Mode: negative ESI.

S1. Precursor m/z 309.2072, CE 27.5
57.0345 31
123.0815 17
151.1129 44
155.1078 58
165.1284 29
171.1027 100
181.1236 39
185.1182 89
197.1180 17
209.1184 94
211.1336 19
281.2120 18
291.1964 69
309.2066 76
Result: Composition C18H29O4-; not identified further.
Fragment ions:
57.0345 C3H5O-
123.0815 C8H11O-
151.1129 C10H15O-
155.1078 C9H15O2-
165.1284 C11H17O-
171.1027 C9H15O3-
181.1236 C11H17O2-
185.1182 C10H17O3-
197.1180 C11H17O3-
209.1184 C12H17O3-
211.1336 C12H19O3-
281.2120 C17H29O3-
291.1964 C18H27O3-
309.2066 precursor

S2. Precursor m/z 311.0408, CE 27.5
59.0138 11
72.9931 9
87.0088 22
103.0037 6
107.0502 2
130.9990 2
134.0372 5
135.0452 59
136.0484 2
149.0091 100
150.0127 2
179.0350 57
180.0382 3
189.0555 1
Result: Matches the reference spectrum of caftaric acid. Formula C13H12O9, ion [M-H]-, structure C(=Cc1ccc(O)c(O)c1)C(=O)OC(C(=O)O)C(O)C(=O)O. Belongs to Cinnamic acids and derivatives. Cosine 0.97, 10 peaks.
Fragment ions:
59.0138 C2H3O2- acetate or sugar cross-ring ion
72.9931 C2HO3-
87.0088 C3H3O3-
103.0037 C3H3O4-
135.0452 C8H7O2- from *C=Cc1ccc(O)c(O)c1
149.0091 C4H5O6- from *OC(C(=O)O)C(O)C(=O)O
179.0350 C9H7O4- caffeate

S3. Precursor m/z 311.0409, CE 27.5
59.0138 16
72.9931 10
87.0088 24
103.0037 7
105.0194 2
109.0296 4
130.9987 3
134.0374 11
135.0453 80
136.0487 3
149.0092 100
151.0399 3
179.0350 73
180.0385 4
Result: C13H12O9, seen as [M-H]-. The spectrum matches caftaric acid, O=C(C=Cc1ccc(O)c(O)c1)OC(C(=O)O)C(O)C(=O)O (MSI level 2). A positional isomer or stereoisomer could give the same spectrum. Class: Phenylpropanoids and polyketides / Cinnamic acids and derivatives. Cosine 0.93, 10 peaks.
Fragment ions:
59.0138 C2H3O2- acetate or sugar cross-ring ion
72.9931 C2HO3-
87.0088 C3H3O3-
103.0037 C3H3O4-
135.0453 C8H7O2- from *C=Cc1ccc(O)c(O)c1
149.0092 C4H5O6- from *OC(C(=O)O)C(O)C(=O)O
179.0350 C9H7O4- caffeate

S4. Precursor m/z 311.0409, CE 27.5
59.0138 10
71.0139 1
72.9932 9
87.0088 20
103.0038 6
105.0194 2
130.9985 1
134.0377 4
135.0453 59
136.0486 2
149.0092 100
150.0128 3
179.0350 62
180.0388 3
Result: [M-H]- of caftaric acid (C13H12O9); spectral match. O=C(C=Cc1ccc(O)c(O)c1)OC(C(=O)O)C(O)C(=O)O. (Phenylpropanoids and polyketides / Cinnamic acids and derivatives). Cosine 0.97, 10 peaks.
Fragment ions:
59.0138 C2H3O2- acetate or sugar cross-ring ion
72.9932 C2HO3-
87.0088 C3H3O3-
103.0038 C3H3O4-
135.0453 C8H7O2- from *C=Cc1ccc(O)c(O)c1
149.0092 C4H5O6- from *OC(C(=O)O)C(O)C(=O)O
179.0350 C9H7O4- caffeate

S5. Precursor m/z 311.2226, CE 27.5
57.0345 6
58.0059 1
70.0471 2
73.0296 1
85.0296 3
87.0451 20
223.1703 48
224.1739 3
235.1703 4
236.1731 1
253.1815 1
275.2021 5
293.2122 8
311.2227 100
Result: Composition C18H31O4-; not identified further. Class: Fatty Acyls.
Fragment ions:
57.0345 C3H5O-
85.0296 C4H5O2-
87.0451 C4H7O2-
223.1703 C14H23O2-
235.1703 C15H23O2-
275.2021 C18H27O2-
293.2122 C18H29O3-
311.2227 precursor

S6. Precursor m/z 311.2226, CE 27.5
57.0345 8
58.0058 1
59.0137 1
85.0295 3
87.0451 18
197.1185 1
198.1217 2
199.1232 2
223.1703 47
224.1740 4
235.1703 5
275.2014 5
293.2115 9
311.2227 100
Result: Composition C18H31O4-; not identified further. Class: Fatty Acyls.
Fragment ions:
57.0345 C3H5O-
85.0295 C4H5O2-
87.0451 C4H7O2-
223.1703 C14H23O2-
235.1703 C15H23O2-
275.2014 C18H27O2-
311.2227 precursor

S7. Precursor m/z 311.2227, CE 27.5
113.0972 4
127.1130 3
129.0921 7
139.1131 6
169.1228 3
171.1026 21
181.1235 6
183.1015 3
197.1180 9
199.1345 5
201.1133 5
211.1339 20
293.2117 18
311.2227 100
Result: Composition C18H31O4-; not identified further.
Fragment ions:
113.0972 C7H13O-
127.1130 C8H15O-
129.0921 C7H13O2-
139.1131 C9H15O-
171.1026 C9H15O3-
181.1235 C11H17O2-
197.1180 C11H17O3-
199.1345 C11H19O3-
201.1133 C10H17O4-
211.1339 C12H19O3-
311.2227 precursor

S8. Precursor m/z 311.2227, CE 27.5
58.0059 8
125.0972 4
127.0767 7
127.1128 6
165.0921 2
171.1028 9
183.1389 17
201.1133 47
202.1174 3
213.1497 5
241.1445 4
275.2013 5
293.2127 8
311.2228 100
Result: Composition C18H31O4-; not identified further. Class: Fatty Acyls.
Fragment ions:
125.0972 C8H13O-
127.0767 C7H11O2-
127.1128 C8H15O-
165.0921 C10H13O2-
171.1028 C9H15O3-
183.1389 C11H19O2-
201.1133 C10H17O4-
213.1497 C12H21O3-
241.1445 C13H21O4-
293.2127 C18H29O3-
311.2228 precursor

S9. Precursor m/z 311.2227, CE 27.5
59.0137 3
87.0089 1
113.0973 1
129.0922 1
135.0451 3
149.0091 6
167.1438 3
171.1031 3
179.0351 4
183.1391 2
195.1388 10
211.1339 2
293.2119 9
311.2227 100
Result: Composition C18H31O4-; not identified further. Class: Fatty Acyls.
Fragment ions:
59.0137 C2H3O2-
87.0089 C3H3O3-
113.0973 C7H13O-
129.0922 C7H13O2-
135.0451 C8H7O2-
167.1438 C11H19O-
171.1031 C9H15O3-
183.1391 C11H19O2-
195.1388 C12H19O2-
211.1339 C12H19O3-
311.2227 precursor

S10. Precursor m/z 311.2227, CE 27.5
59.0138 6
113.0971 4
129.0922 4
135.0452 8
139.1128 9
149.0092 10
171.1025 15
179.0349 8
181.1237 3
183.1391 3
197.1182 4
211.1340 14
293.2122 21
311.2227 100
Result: Composition C18H31O4-; not identified further.
Fragment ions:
59.0138 C2H3O2-
113.0971 C7H13O-
129.0922 C7H13O2-
135.0452 C8H7O2-
139.1128 C9H15O-
171.1025 C9H15O3-
181.1237 C11H17O2-
183.1391 C11H19O2-
197.1182 C11H17O3-
211.1340 C12H19O3-
293.2122 C18H29O3-
311.2227 precursor

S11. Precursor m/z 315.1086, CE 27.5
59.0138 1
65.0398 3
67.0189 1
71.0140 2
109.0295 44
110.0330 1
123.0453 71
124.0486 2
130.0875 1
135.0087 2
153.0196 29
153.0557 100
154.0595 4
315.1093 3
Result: Composition C14H19O8-; not identified further. Class: Organooxygen compounds.
Fragment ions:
109.0295 C6H5O2-
123.0453 C7H7O2-
153.0196 C7H5O4-
153.0557 C8H9O3-
315.1093 precursor

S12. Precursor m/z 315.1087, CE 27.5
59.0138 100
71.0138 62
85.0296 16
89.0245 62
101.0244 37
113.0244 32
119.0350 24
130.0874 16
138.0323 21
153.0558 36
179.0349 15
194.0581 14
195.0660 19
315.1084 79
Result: Likely formula C14H20O8 ([M-H]-, ion C14H19O8-).
Fragment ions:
59.0138 C2H3O2-
71.0138 C3H3O2-
85.0296 C4H5O2-
89.0245 C3H5O3-
101.0244 C4H5O3-
113.0244 C5H5O3-
119.0350 C4H7O4-
138.0323 C7H6O3-•
153.0558 C8H9O3-
179.0349 C9H7O4-
194.0581 C10H10O4-•
195.0660 C10H11O4-
315.1084 precursor

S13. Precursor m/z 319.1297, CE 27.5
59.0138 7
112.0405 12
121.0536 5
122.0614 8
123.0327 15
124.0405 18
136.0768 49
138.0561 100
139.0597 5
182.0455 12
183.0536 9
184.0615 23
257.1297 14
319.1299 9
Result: Composition C16H19N2O5-; not identified further.
Fragment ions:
59.0138 C2H3O2-
112.0405 C5H6NO2-
122.0614 C7H8NO-
123.0327 C6H5NO2-•
124.0405 C6H6NO2-
136.0768 C8H10NO-
138.0561 C7H8NO2-
182.0455 C8H8NO4-
184.0615 C8H10NO4-
257.1297 C15H17N2O2-
319.1299 precursor

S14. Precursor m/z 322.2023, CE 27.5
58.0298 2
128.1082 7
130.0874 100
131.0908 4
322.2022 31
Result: Composition C18H28NO4-; not identified further. Class: Carboxylic acids and derivatives.
Fragment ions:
128.1082 C7H14NO-
130.0874 C6H12NO2-
322.2022 precursor

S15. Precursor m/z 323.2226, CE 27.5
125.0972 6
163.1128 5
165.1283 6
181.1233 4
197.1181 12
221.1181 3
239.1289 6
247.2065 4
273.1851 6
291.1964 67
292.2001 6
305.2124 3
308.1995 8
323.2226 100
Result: Likely formula C19H32O4 ([M-H]-, ion C19H31O4-).
Fragment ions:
125.0972 C8H13O-
163.1128 C11H15O-
165.1283 C11H17O-
181.1233 C11H17O2-
197.1181 C11H17O3-
221.1181 C13H17O3-
239.1289 C13H19O4-
247.2065 C17H27O-
291.1964 C18H27O3-
305.2124 C19H29O3-
308.1995 C18H28O4-•
323.2226 precursor

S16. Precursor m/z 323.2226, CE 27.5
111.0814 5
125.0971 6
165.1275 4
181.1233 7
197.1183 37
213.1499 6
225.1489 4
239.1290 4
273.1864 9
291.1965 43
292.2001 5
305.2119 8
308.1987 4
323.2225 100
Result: Likely formula C19H32O4 ([M-H]-, ion C19H31O4-).
Fragment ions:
111.0814 C7H11O-
125.0971 C8H13O-
181.1233 C11H17O2-
197.1183 C11H17O3-
213.1499 C12H21O3-
239.1290 C13H19O4-
273.1864 C18H25O2-
291.1965 C18H27O3-
323.2225 precursor

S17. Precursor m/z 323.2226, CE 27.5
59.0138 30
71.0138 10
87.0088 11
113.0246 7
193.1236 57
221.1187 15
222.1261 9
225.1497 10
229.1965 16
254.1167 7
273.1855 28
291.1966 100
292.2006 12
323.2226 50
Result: Likely formula C19H32O4 ([M-H]-, ion C19H31O4-).
Fragment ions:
59.0138 C2H3O2-
71.0138 C3H3O2-
87.0088 C3H3O3-
113.0246 C5H5O3-
193.1236 C12H17O2-
221.1187 C13H17O3-
225.1497 C13H21O3-
229.1965 C17H25-
291.1966 C18H27O3-
323.2226 precursor
Structure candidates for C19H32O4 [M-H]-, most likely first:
11% CCC=CCC(O)C=CC=CC(CCCCCCC(=O)O)OC (in silico)
89% not listed

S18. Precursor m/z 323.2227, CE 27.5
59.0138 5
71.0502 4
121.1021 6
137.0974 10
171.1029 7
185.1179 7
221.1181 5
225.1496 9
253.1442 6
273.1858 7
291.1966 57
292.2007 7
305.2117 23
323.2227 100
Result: Likely formula C19H32O4 ([M-H]-, ion C19H31O4-). Class: Fatty Acyls.
Fragment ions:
59.0138 C2H3O2-
71.0502 C4H7O-
121.1021 C9H13-
137.0974 C9H13O-
171.1029 C9H15O3-
185.1179 C10H17O3-
221.1181 C13H17O3-
225.1496 C13H21O3-
273.1858 C18H25O2-
291.1966 C18H27O3-
323.2227 precursor

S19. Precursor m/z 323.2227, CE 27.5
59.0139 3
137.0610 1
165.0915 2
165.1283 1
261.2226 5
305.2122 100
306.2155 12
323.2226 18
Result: Likely formula C19H32O4 ([M-H]-, ion C19H31O4-).
Fragment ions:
261.2226 C18H29O-
305.2122 C19H29O3-
323.2226 precursor
Structure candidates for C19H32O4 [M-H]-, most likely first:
16% CCCCCC=CCC1C(O)CC(=O)C1CCCCCC(=O)O
13% CCCCCC=CCC1C2CC(OO2)C1CCCCCC(=O)O
9% 5-butyl-2-(7-carboxyheptyl)cyclohex-3-ene-1-carboxylic acid, CCCCC1C=CC(CCCCCCCC(=O)O)C(C(=O)O)C1
4% O=C(O)CCCCCCCC1=C(CCCCCCCC(=O)O)C1 (in silico)
58% not listed

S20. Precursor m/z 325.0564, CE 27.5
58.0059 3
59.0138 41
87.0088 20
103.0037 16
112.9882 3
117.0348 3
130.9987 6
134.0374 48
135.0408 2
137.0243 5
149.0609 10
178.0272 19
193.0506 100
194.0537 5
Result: Likely formula C14H14O9 ([M-H]-, ion C14H13O9-). Class: Cinnamic acids and derivatives.
Fragment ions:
59.0138 C2H3O2-
87.0088 C3H3O3-
103.0037 C3H3O4-
130.9987 C4H3O5-
134.0374 C8H6O2-•
137.0243 C7H5O3-
149.0609 C9H9O2-
178.0272 C9H6O4-•
193.0506 C10H9O4-
Structure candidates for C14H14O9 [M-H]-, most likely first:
49% Fertaric acid, COc1cc(C=CC(=O)OC(C(=O)O)C(O)C(=O)O)ccc1O
5% COc1cc(C=CC(=O)OC(=O)C(O)C(O)C(=O)O)ccc1O
46% not listed

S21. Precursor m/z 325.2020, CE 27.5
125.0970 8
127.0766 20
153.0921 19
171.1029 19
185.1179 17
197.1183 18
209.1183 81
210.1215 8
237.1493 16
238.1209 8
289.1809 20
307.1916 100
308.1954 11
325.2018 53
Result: Likely formula C18H30O5 ([M-H]-, ion C18H29O5-).
Fragment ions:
125.0970 C8H13O-
127.0766 C7H11O2-
153.0921 C9H13O2-
171.1029 C9H15O3-
185.1179 C10H17O3-
197.1183 C11H17O3-
209.1183 C12H17O3-
237.1493 C14H21O3-
289.1809 C18H25O3-
307.1916 C18H27O4-
325.2018 precursor

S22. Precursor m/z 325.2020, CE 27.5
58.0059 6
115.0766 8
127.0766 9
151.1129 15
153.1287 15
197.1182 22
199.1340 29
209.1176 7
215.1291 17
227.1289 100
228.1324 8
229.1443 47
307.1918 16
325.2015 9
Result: Likely formula C18H30O5 ([M-H]-, ion C18H29O5-). Class: Fatty Acyls.
Fragment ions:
115.0766 C6H11O2-
127.0766 C7H11O2-
151.1129 C10H15O-
153.1287 C10H17O-
197.1182 C11H17O3-
199.1340 C11H19O3-
215.1291 C11H19O4-
227.1289 C12H19O4-
229.1443 C12H21O4-
307.1918 C18H27O4-
325.2015 precursor

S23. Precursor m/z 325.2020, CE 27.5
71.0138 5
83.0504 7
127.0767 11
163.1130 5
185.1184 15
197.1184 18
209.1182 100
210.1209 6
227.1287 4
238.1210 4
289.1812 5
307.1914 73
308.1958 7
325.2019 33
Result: Likely formula C18H30O5 ([M-H]-, ion C18H29O5-).
Fragment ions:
71.0138 C3H3O2-
83.0504 C5H7O-
127.0767 C7H11O2-
163.1130 C11H15O-
185.1184 C10H17O3-
197.1184 C11H17O3-
209.1182 C12H17O3-
227.1287 C12H19O4-
289.1812 C18H25O3-
307.1914 C18H27O4-
325.2019 precursor

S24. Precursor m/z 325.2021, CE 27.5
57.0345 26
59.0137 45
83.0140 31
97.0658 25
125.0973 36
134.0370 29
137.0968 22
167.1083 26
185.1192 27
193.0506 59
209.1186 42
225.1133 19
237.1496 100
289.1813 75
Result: Likely formula C18H30O5 ([M-H]-, ion C18H29O5-).
Fragment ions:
57.0345 C3H5O-
59.0137 C2H3O2-
83.0140 C4H3O2-
97.0658 C6H9O-
125.0973 C8H13O-
134.0370 C8H6O2-•
137.0968 C9H13O-
167.1083 C10H15O2-
185.1192 C10H17O3-
209.1186 C12H17O3-
225.1133 C12H17O4-
237.1496 C14H21O3-
289.1813 C18H25O3-

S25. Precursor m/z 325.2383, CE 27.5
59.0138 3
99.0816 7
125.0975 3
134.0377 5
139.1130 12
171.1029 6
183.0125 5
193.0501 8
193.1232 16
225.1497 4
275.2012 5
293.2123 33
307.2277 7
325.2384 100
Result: Likely formula C19H34O4 ([M-H]-, ion C19H33O4-). Class: Fatty Acyls.
Fragment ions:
59.0138 C2H3O2-
99.0816 C6H11O-
125.0975 C8H13O-
134.0377 C8H6O2-•
139.1130 C9H15O-
171.1029 C9H15O3-
193.1232 C12H17O2-
225.1497 C13H21O3-
293.2123 C18H29O3-
307.2277 C19H31O3-
325.2384 precursor

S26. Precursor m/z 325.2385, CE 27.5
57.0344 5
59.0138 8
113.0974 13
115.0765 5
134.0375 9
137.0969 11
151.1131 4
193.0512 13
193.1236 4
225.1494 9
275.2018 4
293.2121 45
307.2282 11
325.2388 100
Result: Likely formula C19H34O4 ([M-H]-, ion C19H33O4-). Class: Fatty Acyls.
Fragment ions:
57.0344 C3H5O-
59.0138 C2H3O2-
113.0974 C7H13O-
115.0765 C6H11O2-
134.0375 C8H6O2-•
137.0969 C9H13O-
151.1131 C10H15O-
193.1236 C12H17O2-
225.1494 C13H21O3-
275.2018 C18H27O2-
293.2121 C18H29O3-
307.2282 C19H31O3-
325.2388 precursor

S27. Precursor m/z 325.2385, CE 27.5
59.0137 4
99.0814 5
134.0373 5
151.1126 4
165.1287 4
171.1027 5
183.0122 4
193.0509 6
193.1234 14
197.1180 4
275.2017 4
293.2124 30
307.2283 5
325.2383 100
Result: Likely formula C19H34O4 ([M-H]-, ion C19H33O4-). Class: Fatty Acyls.
Fragment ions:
59.0137 C2H3O2-
99.0814 C6H11O-
134.0373 C8H6O2-•
151.1126 C10H15O-
165.1287 C11H17O-
171.1027 C9H15O3-
193.1234 C12H17O2-
197.1180 C11H17O3-
275.2017 C18H27O2-
293.2124 C18H29O3-
307.2283 C19H31O3-
325.2383 precursor

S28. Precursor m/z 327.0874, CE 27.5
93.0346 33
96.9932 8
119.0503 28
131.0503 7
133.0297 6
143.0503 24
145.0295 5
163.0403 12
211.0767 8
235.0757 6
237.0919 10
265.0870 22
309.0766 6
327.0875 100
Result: Composition C18H15O6-; not identified further.
Fragment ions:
93.0346 C6H5O-
96.9932 C4HO3-
119.0503 C8H7O-
131.0503 C9H7O-
133.0297 C8H5O2-
143.0503 C10H7O-
145.0295 C9H5O2-
163.0403 C9H7O3-
211.0767 C14H11O2-
237.0919 C16H13O2-
265.0870 C17H13O3-
327.0875 precursor

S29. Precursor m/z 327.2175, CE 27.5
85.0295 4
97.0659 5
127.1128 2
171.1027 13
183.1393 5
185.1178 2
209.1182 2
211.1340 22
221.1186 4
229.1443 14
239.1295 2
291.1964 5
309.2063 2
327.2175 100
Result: FA 18:2;O3, C18H32O5, [M-H]- (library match). Belongs to fatty acid.
Fragment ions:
85.0295 C4H5O2-
97.0659 C6H9O-
127.1128 C8H15O-
171.1027 C9H15O3-
183.1393 C11H19O2-
209.1182 C12H17O3-
211.1340 C12H19O3-
229.1443 C12H21O4-
239.1295 C13H19O4-
291.1964 C18H27O3-
327.2175 precursor

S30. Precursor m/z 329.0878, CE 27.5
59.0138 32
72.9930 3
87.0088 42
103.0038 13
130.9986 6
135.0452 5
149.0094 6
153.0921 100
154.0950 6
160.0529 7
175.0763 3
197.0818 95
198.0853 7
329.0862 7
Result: Likely formula C14H18O9 ([M-H]-, ion C14H17O9-).
Fragment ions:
59.0138 C2H3O2-
87.0088 C3H3O3-
103.0038 C3H3O4-
130.9986 C4H3O5-
135.0452 C8H7O2-
149.0094 C4H5O6-
153.0921 C9H13O2-
197.0818 C10H13O4-
329.0862 precursor

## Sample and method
Study organism: Pterocarpus macrocarpus
Mass spectrometer: Q Exactive
Dataset: Reference metabolome of Pterocarpus macrocarpus, several tissues, redundant spectra removed
